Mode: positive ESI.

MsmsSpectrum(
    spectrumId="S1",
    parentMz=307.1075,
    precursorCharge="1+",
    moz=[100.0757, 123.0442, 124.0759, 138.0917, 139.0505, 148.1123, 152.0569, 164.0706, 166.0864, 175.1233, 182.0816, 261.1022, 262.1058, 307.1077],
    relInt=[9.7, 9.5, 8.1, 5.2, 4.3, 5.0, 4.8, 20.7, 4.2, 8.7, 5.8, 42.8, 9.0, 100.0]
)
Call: Ion C18H15N2O3+; neutral C18H14N2O3, RDBE 13; structure open. Retention 2.9 min.
Fragment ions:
123.0442 = C7H7O2+ (C11H8N2O lost)
139.0505 = C6H7N2O2+ (C12H8O lost)
164.0706 = C9H10NO2+ (C9H5NO lost)
261.1022 = C17H13N2O+ (CH2O2 lost)
307.1077 = C18H15N2O3+ (precursor)

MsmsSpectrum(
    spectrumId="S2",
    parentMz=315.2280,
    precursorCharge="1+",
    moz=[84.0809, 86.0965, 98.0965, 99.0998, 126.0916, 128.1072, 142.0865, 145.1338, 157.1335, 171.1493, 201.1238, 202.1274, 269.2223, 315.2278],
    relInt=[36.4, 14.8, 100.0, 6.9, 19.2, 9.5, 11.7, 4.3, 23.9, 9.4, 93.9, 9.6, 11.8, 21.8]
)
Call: Composition C16H31N2O4+; not identified further. Likely class: Carboxylic acids and derivatives. Estimated probability 0.95. Retention 2.7 min.
Fragment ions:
84.0809 = C5H10N+
86.0965 = C5H12N+
98.0965 = C6H12N+
126.0916 = C7H12NO+ (C9H19NO3 lost)
128.1072 = C7H14NO+ (C9H17NO3 lost)
142.0865 = C7H12NO2+ (C9H19NO2 lost)
145.1338 = C7H17N2O+ (C9H14O3 lost)
157.1335 = C8H17N2O+ (C8H14O3 lost)
171.1493 = C9H19N2O+ (C7H12O3 lost)
201.1238 = C9H17N2O3+ (C7H14O lost)
269.2223 = C15H29N2O2+ (CH2O2 lost)
315.2278 = C16H31N2O4+ (precursor)

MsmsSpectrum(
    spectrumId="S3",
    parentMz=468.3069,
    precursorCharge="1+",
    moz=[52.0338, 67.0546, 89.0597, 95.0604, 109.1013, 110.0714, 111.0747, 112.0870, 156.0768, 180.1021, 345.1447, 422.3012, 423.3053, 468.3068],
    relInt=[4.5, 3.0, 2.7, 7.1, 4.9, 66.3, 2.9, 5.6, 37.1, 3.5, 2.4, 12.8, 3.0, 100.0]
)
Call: C24H42N3O6+; most likely C24H41N3O6 as [M+H]+. No structure assigned. Estimated probability 0.95. Retention 3.3 min.
Fragment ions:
67.0546 = C5H7+
95.0604 = C5H7N2+
109.1013 = C8H13+
110.0714 = C5H8N3+
112.0870 = C5H10N3+
156.0768 = C6H10N3O2+
180.1021 = C10H14NO2+
422.3012 = C23H40N3O4+ (CH2O2 lost)
468.3068 = C24H42N3O6+ (precursor)

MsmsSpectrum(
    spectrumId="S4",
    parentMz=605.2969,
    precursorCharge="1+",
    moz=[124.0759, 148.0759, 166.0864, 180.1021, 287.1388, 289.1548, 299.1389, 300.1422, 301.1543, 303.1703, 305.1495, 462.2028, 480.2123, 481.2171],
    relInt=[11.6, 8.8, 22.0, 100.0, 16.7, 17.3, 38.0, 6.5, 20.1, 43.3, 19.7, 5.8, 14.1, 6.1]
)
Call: C33H41N4O7+; most likely C33H40N4O7 as [M+H]+. No structure assigned. Likely class: Tetrapyrroles and derivatives. Estimated probability 0.94. Retention 3.8 min.
Fragment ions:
124.0759 = C7H10NO+
148.0759 = C9H10NO+
166.0864 = C9H12NO2+
180.1021 = C10H14NO2+
287.1388 = C16H19N2O3+
289.1548 = C16H21N2O3+
299.1389 = C17H19N2O3+
301.1543 = C17H21N2O3+
303.1703 = C17H23N2O3+
305.1495 = C16H21N2O4+
462.2028 = C26H28N3O5+ (C7H13NO2 lost)
480.2123 = C26H30N3O6+ (C7H11NO lost)

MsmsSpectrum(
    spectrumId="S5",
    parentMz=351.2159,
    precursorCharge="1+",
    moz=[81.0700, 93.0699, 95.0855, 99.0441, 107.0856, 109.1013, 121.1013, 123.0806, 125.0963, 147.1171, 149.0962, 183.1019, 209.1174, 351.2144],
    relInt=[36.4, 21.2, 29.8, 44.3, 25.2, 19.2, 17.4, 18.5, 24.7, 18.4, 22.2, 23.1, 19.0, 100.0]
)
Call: No annotation. Retention 3.8 min.

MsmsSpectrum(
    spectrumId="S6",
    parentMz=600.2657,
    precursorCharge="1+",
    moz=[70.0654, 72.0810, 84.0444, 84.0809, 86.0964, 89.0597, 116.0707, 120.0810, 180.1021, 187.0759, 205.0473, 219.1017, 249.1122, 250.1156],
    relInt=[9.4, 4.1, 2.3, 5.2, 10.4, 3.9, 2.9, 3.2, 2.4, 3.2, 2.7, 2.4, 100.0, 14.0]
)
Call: Composition C28H42NO13+; not identified further. Estimated probability 0.99. Retention 2.8 min.
Fragment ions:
249.1122 = C14H17O4+

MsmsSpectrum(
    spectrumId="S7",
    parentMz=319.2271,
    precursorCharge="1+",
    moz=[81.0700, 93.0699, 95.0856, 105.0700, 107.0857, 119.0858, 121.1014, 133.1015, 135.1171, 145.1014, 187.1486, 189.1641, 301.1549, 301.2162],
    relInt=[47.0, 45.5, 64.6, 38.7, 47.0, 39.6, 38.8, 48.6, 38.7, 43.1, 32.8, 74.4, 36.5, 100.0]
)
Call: Composition C20H31O3+; not identified further. Estimated probability 1.00. Retention 3.7 min.
Fragment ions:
81.0700 = C6H9+
93.0699 = C7H9+
95.0856 = C7H11+
105.0700 = C8H9+
107.0857 = C8H11+
119.0858 = C9H11+
121.1014 = C9H13+ (C11H18O3 lost)
133.1015 = C10H13+ (C10H18O3 lost)
135.1171 = C10H15+ (C10H16O3 lost)
145.1014 = C11H13+ (C9H18O3 lost)
187.1486 = C14H19+ (C6H12O3 lost)
189.1641 = C14H21+ (C6H10O3 lost)
301.2162 = C20H29O2+ (H2O lost)

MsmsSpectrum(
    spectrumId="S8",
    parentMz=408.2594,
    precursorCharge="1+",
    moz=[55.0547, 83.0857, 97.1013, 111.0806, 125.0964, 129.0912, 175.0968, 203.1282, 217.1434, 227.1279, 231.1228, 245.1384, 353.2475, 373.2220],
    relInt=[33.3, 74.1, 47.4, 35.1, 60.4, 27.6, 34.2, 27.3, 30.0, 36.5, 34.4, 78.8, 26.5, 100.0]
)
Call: C19H38NO8+; most likely C19H34O8 as [M+NH4]+. No structure assigned. Estimated probability 0.98. Retention 3.7 min.
Fragment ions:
55.0547 = C4H7+
83.0857 = C6H11+
97.1013 = C7H13+
111.0806 = C7H11O+
125.0964 = C8H13O+
129.0912 = C7H13O2+
175.0968 = C8H15O4+
203.1282 = C10H19O4+
217.1434 = C11H21O4+ (C8H17NO4 lost)
231.1228 = C11H19O5+ (C8H19NO3 lost)
245.1384 = C12H21O5+ (C7H17NO3 lost)
373.2220 = C19H33O7+ (H2O + NH3 lost)

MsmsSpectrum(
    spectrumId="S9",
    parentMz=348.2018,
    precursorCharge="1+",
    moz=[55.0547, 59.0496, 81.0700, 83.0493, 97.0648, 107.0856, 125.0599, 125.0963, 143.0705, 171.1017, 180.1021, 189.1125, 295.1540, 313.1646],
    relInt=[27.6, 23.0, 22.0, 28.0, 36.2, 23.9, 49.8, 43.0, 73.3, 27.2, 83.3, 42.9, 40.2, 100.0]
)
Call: Composition C16H30NO7+; not identified further. Estimated probability 0.93. Retention 3.5 min.
Fragment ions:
55.0547 = C4H7+
59.0496 = C3H7O+
81.0700 = C6H9+
83.0493 = C5H7O+
97.0648 = C6H9O+
107.0856 = C8H11+
125.0599 = C7H9O2+
125.0963 = C8H13O+
143.0705 = C7H11O3+
171.1017 = C9H15O3+ (C7H15NO4 lost)
180.1021 = C10H14NO2+ (C6H16O5 lost)
189.1125 = C9H17O4+ (C7H13NO3 lost)
295.1540 = C16H23O5+ (2 H2O + NH3 lost)
313.1646 = C16H25O6+ (H2O + NH3 lost)

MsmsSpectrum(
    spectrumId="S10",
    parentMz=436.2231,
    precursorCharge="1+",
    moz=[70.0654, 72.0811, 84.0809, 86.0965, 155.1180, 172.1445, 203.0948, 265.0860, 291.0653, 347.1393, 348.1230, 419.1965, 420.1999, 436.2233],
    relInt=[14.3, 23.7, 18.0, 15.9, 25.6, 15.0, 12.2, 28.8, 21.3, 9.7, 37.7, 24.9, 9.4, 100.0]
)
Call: C25H30N3O4+; most likely C25H29N3O4 as [M+H]+. No structure assigned. Estimated probability 0.93. Retention 2.6 min.
Possible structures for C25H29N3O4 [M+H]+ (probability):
0.19 Cadabicine, O=C1C=Cc2ccc(O)c(c2)Oc2ccc(cc2)C=CC(=O)NCCCNCCCCN1
0.06 O=C1C=Cc2ccc(cc2)Oc2cc(ccc2O)C=CC(=O)NCCCNCCCCN1 (in silico)
0.75 not listed
Fragment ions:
70.0654 = C4H8N+
72.0811 = C4H10N+
84.0809 = C5H10N+
86.0965 = C5H12N+
155.1180 = C8H15N2O+
172.1445 = C8H18N3O+
203.0948 = C12H13NO2+•
265.0860 = C17H13O3+ (C8H17N3O lost)
291.0653 = C18H11O4+ (C7H19N3 lost)
347.1393 = C21H19N2O3+ (C4H11NO lost)
348.1230 = C21H18NO4+ (C4H12N2 lost)
419.1965 = C25H27N2O4+ (NH3 lost)
436.2233 = C25H30N3O4+ (precursor)

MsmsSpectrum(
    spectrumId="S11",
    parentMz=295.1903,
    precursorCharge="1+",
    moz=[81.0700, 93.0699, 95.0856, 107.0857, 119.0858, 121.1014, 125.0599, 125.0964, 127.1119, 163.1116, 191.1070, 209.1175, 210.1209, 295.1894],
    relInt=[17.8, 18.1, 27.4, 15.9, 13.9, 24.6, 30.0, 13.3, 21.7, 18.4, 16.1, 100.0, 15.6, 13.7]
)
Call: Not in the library, but it fragments like Walleminone (C=C1CC(O)C(O)C(C)C(=O)CC2C1CC2(C)C) offset by +42.0106 = +C2H2O. Ion C17H27O4+, neutral C17H26O4. Treat the relationship as a lead only. Retention 3.6 min.
Fragment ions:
81.0700 = C6H9+
93.0699 = C7H9+
95.0856 = C7H11+
107.0857 = C8H11+ (C9H16O4 lost)
119.0858 = C9H11+ (C8H16O4 lost)
121.1014 = C9H13+ (C8H14O4 lost)
125.0599 = C7H9O2+ (C10H18O2 lost)
125.0964 = C8H13O+ (C9H14O3 lost)
163.1116 = C11H15O+ (C6H12O3 lost)
191.1070 = C12H15O2+ (C5H12O2 lost)
209.1175 = C12H17O3+ (C5H10O lost)
295.1894 = C17H27O4+ (precursor)

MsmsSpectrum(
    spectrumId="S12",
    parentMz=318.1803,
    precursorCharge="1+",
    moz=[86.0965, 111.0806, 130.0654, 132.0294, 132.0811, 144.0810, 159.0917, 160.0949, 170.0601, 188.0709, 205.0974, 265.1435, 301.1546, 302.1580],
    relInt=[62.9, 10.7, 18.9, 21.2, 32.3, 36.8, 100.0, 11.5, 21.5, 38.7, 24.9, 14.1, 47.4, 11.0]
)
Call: C17H24N3O3+; most likely C17H23N3O3 as [M+H]+. No structure assigned. Estimated probability 0.83. Retention 2.7 min.
Possible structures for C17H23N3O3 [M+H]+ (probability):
0.20 CC(C)CC(NC(=O)C(N)Cc1c[nH]c2ccccc12)C(=O)O
0.08 tryptophylisoleucine, CCC(C)C(NC(=O)C(N)Cc1c[nH]c2ccccc12)C(=O)O
0.72 not listed
Fragment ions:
86.0965 = C5H12N+
111.0806 = C7H11O+
130.0654 = C9H8N+ (C8H16N2O3 lost)
132.0811 = C9H10N+ (C8H14N2O3 lost)
144.0810 = C10H10N+ (C7H14N2O3 lost)
159.0917 = C10H11N2+ (C7H13NO3 lost)
170.0601 = C11H8NO+ (C6H16N2O2 lost)
188.0709 = C11H10NO2+ (C6H14N2O lost)
205.0974 = C11H13N2O2+ (C6H11NO lost)
301.1546 = C17H21N2O3+ (NH3 lost)

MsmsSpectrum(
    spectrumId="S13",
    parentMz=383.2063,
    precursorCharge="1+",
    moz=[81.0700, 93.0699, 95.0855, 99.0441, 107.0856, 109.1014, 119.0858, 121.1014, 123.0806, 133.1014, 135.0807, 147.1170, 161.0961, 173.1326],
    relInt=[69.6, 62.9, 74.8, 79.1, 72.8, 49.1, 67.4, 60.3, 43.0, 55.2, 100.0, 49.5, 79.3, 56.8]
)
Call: Composition C20H31O7+; not identified further. Estimated probability 0.98. Retention 3.8 min.
Fragment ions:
81.0700 = C6H9+
93.0699 = C7H9+
95.0855 = C7H11+
99.0441 = C5H7O2+
107.0856 = C8H11+
109.1014 = C8H13+
119.0858 = C9H11+
121.1014 = C9H13+
123.0806 = C8H11O+
133.1014 = C10H13+
135.0807 = C9H11O+
147.1170 = C11H15+
161.0961 = C11H13O+
173.1326 = C13H17+

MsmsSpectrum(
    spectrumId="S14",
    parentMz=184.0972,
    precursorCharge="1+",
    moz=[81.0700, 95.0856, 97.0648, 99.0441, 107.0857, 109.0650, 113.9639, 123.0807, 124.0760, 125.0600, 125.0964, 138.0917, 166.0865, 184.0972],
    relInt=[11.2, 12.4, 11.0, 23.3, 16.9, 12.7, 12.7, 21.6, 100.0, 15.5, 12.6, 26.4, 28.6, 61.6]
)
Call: Composition C9H14NO3+; not identified further. Estimated probability 0.99. Retention 2.5 min.
Fragment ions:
81.0700 = C6H9+ (C3H5NO3 lost)
95.0856 = C7H11+ (C2H3NO3 lost)
97.0648 = C6H9O+ (C3H5NO2 lost)
99.0441 = C5H7O2+ (C4H7NO lost)
107.0857 = C8H11+ (CH3NO3 lost)
109.0650 = C7H9O+ (C2H5NO2 lost)
123.0807 = C8H11O+ (CH3NO2 lost)
124.0760 = C7H10NO+ (C2H4O2 lost)
125.0600 = C7H9O2+ (C2H5NO lost)
125.0964 = C8H13O+ (CHNO2 lost)
138.0917 = C8H12NO+ (CH2O2 lost)
166.0865 = C9H12NO2+ (H2O lost)
184.0972 = C9H14NO3+ (precursor)

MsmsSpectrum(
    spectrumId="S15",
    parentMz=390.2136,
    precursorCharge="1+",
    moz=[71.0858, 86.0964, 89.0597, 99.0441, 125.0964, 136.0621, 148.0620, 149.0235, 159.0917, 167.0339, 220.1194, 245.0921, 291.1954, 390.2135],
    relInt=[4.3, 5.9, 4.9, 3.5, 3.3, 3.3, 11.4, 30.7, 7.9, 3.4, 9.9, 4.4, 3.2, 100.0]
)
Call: Level 4: C19H27N5O4 | [M+H]+. Retention 3.1 min.
Fragment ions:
71.0858 = C5H11+
86.0964 = C5H12N+
99.0441 = C5H7O2+
125.0964 = C8H13O+
136.0621 = C5H6N5+
148.0620 = C6H6N5+
149.0235 = C8H5O3+
159.0917 = C10H11N2+
167.0339 = C8H7O4+
220.1194 = C10H14N5O+ (C9H14O3 lost)
245.0921 = C13H13N2O3+ (C6H15N3O lost)
390.2135 = C19H28N5O4+ (precursor)

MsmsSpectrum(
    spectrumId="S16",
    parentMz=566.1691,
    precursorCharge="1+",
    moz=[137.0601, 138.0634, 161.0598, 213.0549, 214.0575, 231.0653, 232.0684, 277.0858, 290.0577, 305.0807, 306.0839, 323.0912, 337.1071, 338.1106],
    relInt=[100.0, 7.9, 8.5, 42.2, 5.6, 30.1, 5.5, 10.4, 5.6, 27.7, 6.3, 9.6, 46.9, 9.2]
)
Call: No annotation. Retention 3.6 min.

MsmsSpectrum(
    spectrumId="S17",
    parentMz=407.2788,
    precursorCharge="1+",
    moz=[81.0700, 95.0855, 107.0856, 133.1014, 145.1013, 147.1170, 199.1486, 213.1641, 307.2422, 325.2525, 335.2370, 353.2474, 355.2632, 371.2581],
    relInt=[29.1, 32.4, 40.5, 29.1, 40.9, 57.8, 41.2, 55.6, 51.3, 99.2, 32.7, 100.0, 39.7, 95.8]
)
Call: C24H39O5+; most likely C24H38O5 as [M+H]+. No structure assigned. Estimated probability 0.98. Retention 3.8 min.
Fragment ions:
81.0700 = C6H9+
95.0855 = C7H11+
107.0856 = C8H11+
133.1014 = C10H13+
145.1013 = C11H13+
147.1170 = C11H15+
199.1486 = C15H19+
213.1641 = C16H21+ (C8H18O5 lost)
307.2422 = C23H31+ (CH8O5 lost)
325.2525 = C23H33O+ (CH6O4 lost)
335.2370 = C24H31O+ (H8O4 lost)
353.2474 = C24H33O2+ (3 H2O lost)
371.2581 = C24H35O3+ (2 H2O lost)

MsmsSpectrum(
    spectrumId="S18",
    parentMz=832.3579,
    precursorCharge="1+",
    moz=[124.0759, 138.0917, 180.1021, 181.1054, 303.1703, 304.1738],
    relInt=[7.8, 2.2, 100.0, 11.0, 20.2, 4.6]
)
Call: Not annotated. Retention 3.5 min.

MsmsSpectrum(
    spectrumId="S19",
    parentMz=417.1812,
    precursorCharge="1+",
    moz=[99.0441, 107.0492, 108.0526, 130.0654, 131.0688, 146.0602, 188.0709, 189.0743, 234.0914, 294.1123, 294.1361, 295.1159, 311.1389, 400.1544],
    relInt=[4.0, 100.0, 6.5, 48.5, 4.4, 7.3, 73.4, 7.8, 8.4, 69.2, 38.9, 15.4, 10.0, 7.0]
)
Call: C25H25N2O4+; most likely C25H24N2O4 as [M+H]+. No structure assigned. Estimated probability 0.97. Retention 3.2 min.
Fragment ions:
107.0492 = C7H7O+
130.0654 = C9H8N+
146.0602 = C9H8NO+
188.0709 = C11H10NO2+
234.0914 = C16H12NO+ (C9H13NO3 lost)
294.1123 = C18H16NO3+ (C7H9NO lost)
294.1361 = C18H18N2O2+•
311.1389 = C18H19N2O3+ (C7H6O lost)
400.1544 = C25H22NO4+ (NH3 lost)

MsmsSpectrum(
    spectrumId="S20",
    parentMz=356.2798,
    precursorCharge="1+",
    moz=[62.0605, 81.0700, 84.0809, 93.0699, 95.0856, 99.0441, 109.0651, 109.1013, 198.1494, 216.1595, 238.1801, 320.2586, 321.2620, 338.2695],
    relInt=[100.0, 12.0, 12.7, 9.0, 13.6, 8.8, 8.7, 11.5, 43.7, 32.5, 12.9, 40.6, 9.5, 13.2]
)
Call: Composition C20H38NO4+; not identified further. Estimated probability 1.00. Retention 3.5 min.
Fragment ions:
62.0605 = C2H8NO+
81.0700 = C6H9+
84.0809 = C5H10N+
93.0699 = C7H9+
95.0856 = C7H11+
99.0441 = C5H7O2+
109.0651 = C7H9O+
109.1013 = C8H13+
198.1494 = C11H20NO2+ (C9H18O2 lost)
216.1595 = C11H22NO3+ (C9H16O lost)
238.1801 = C14H24NO2+ (C6H14O2 lost)
320.2586 = C20H34NO2+ (2 H2O lost)
338.2695 = C20H36NO3+ (H2O lost)

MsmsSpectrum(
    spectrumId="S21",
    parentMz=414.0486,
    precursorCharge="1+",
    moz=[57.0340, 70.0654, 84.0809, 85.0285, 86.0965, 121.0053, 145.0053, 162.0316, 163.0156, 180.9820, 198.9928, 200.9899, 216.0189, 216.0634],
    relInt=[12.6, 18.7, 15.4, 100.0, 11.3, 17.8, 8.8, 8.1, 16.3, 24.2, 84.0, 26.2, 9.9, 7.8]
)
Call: Composition C12H23Cl3NO8+; not identified further. Estimated probability 1.00. Retention 2.4 min.
Fragment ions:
57.0340 = C3H5O+
85.0285 = C4H5O2+
121.0053 = C4H6ClO2+
145.0053 = C6H6ClO2+
162.0316 = C6H9ClNO2+
163.0156 = C6H8ClO3+
180.9820 = C6H7Cl2O2+
198.9928 = C6H9Cl2O3+
216.0189 = C6H12Cl2NO3+ (C6H11ClO5 lost)
216.0634 = C6H15ClNO5+ (C6H8Cl2O3 lost)

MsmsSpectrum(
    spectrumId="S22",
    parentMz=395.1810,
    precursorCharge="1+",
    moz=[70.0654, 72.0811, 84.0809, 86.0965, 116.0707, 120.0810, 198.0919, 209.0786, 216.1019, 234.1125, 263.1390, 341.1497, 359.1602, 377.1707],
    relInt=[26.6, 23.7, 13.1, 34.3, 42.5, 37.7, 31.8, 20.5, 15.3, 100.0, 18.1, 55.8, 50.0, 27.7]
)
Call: C19H27N2O7+; most likely C19H26N2O7 as [M+H]+. No structure assigned. Estimated probability 0.91. Retention 2.4 min.
Fragment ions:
70.0654 = C4H8N+
72.0811 = C4H10N+
84.0809 = C5H10N+
86.0965 = C5H12N+
116.0707 = C5H10NO2+
120.0810 = C8H10N+
198.0919 = C13H12NO+ (C6H15NO6 lost)
216.1019 = C13H14NO2+ (C6H13NO5 lost)
234.1125 = C13H16NO3+ (C6H11NO4 lost)
263.1390 = C14H19N2O3+ (C5H8O4 lost)
341.1497 = C19H21N2O4+ (3 H2O lost)
359.1602 = C19H23N2O5+ (2 H2O lost)
377.1707 = C19H25N2O6+ (H2O lost)

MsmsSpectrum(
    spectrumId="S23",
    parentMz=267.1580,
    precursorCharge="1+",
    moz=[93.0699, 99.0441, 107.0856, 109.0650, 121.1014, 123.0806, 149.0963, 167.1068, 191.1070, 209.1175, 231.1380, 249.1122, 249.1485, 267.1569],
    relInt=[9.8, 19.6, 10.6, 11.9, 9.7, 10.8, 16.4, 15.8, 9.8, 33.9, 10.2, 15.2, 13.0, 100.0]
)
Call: Unassigned. Retention 2.9 min.

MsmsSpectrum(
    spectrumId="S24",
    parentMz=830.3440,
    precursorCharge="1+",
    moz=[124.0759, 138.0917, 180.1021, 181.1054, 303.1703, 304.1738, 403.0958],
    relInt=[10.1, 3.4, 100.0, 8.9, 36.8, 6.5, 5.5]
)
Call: Unassigned. Retention 3.3 min.

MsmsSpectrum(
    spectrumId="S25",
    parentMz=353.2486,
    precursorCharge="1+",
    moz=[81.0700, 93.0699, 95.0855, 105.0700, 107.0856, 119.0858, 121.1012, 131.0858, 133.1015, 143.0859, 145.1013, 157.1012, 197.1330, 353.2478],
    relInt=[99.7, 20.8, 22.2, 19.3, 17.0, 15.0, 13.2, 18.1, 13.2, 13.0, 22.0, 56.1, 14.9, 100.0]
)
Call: Composition C24H33O2+; not identified further. Estimated probability 1.00. Retention 3.7 min.
Fragment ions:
81.0700 = C6H9+
93.0699 = C7H9+
95.0855 = C7H11+
105.0700 = C8H9+
107.0856 = C8H11+
119.0858 = C9H11+
121.1012 = C9H13+
131.0858 = C10H11+
133.1015 = C10H13+
143.0859 = C11H11+
145.1013 = C11H13+
157.1012 = C12H13+ (C12H20O2 lost)
197.1330 = C15H17+ (C9H16O2 lost)
353.2478 = C24H33O2+ (precursor)

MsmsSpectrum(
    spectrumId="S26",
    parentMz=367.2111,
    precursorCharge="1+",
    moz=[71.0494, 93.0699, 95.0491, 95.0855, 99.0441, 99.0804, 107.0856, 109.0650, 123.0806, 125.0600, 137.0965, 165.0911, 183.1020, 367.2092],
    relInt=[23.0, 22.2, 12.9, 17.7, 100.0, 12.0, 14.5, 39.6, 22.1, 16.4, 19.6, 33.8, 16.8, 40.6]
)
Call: Best ion formula, uncertain: C20H31O6+. Estimated probability 0.67. Retention 3.5 min.
Fragment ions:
71.0494 = C4H7O+
93.0699 = C7H9+
95.0491 = C6H7O+
95.0855 = C7H11+
99.0441 = C5H7O2+
99.0804 = C6H11O+
107.0856 = C8H11+
109.0650 = C7H9O+
123.0806 = C8H11O+
125.0600 = C7H9O2+
137.0965 = C9H13O+
165.0911 = C10H13O2+
183.1020 = C10H15O3+ (C10H16O3 lost)
367.2092 = C20H31O6+ (precursor)

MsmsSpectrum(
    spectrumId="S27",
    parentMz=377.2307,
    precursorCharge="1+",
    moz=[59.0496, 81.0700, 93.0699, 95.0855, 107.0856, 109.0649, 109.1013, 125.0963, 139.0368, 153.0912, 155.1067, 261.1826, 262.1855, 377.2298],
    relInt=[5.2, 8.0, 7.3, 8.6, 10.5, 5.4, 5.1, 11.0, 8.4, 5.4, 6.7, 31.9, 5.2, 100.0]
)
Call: C20H34NaO5+; most likely C20H34O5 as [M+Na]+. No structure assigned. Estimated probability 0.98. Retention 3.7 min.
Fragment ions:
59.0496 = C3H7O+
81.0700 = C6H9+
93.0699 = C7H9+
95.0855 = C7H11+
107.0856 = C8H11+
109.0649 = C7H9O+
109.1013 = C8H13+
125.0963 = C8H13O+
139.0368 = C5H8NaO3+
153.0912 = C9H13O2+
155.1067 = C9H15O2+
261.1826 = C15H26NaO2+ (C5H8O3 lost)
377.2298 = C20H34NaO5+ (precursor)

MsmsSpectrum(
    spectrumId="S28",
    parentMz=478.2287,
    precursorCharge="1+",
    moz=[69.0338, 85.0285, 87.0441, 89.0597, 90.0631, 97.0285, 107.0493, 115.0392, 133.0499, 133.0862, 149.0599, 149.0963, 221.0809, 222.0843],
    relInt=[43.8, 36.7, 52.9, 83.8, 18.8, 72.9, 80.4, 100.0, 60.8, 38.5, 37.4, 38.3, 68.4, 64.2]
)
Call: Composition C21H36NO11+; not identified further. Estimated probability 1.00. Retention 2.5 min.
Fragment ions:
69.0338 = C4H5O+
85.0285 = C4H5O2+
87.0441 = C4H7O2+
89.0597 = C4H9O2+
97.0285 = C5H5O2+
107.0493 = C7H7O+
115.0392 = C5H7O3+
133.0499 = C5H9O4+
133.0862 = C6H13O3+
149.0599 = C9H9O2+
149.0963 = C10H13O+
221.0809 = C12H13O4+

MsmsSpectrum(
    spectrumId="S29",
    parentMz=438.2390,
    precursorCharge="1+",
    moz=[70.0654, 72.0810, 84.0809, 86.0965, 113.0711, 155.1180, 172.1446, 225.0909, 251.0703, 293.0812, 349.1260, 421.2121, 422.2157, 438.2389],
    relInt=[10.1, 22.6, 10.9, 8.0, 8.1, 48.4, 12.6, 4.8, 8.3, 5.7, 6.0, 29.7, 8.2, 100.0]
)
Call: [M+H]+ of C25H31N3O4. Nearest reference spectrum Lunarine, O=C1CCC23C=CC(=O)NCCCCNCCCNC(=O)C=Cc4ccc(c2c4)OC3C1; the fit is partial, so an isomer is as likely. Retention 2.6 min.
Fragment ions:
70.0654 = C4H8N+
72.0810 = C4H10N+
84.0809 = C5H10N+
113.0711 = C5H9N2O+
155.1180 = C8H15N2O+
172.1446 = C8H18N3O+
225.0909 = C15H13O2+
251.0703 = C16H11O3+ (C9H21N3O lost)
293.0812 = C18H13O4+ (C7H19N3 lost)
421.2121 = C25H29N2O4+ (NH3 lost)
438.2389 = C25H32N3O4+ (precursor)

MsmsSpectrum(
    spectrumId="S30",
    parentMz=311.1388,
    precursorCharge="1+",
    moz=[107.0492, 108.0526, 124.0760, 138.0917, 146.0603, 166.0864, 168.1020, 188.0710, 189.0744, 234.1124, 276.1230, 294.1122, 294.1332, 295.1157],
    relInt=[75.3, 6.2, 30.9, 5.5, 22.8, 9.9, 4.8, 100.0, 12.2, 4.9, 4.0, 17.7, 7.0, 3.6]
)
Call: C18H19N2O3+; most likely C18H18N2O3 as [M+H]+. No structure assigned. Estimated probability 0.98. Retention 3.0 min.
Fragment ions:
107.0492 = C7H7O+
124.0760 = C7H10NO+ (C11H9NO2 lost)
138.0917 = C8H12NO+ (C10H7NO2 lost)
146.0603 = C9H8NO+ (C9H11NO2 lost)
166.0864 = C9H12NO2+ (C9H7NO lost)
168.1020 = C9H14NO2+ (C9H5NO lost)
188.0710 = C11H10NO2+ (C7H9NO lost)
234.1124 = C13H16NO3+ (C5H3N lost)
294.1122 = C18H16NO3+ (NH3 lost)

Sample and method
Sample origin: Homo sapiens
Instrument: Q Exactive
Study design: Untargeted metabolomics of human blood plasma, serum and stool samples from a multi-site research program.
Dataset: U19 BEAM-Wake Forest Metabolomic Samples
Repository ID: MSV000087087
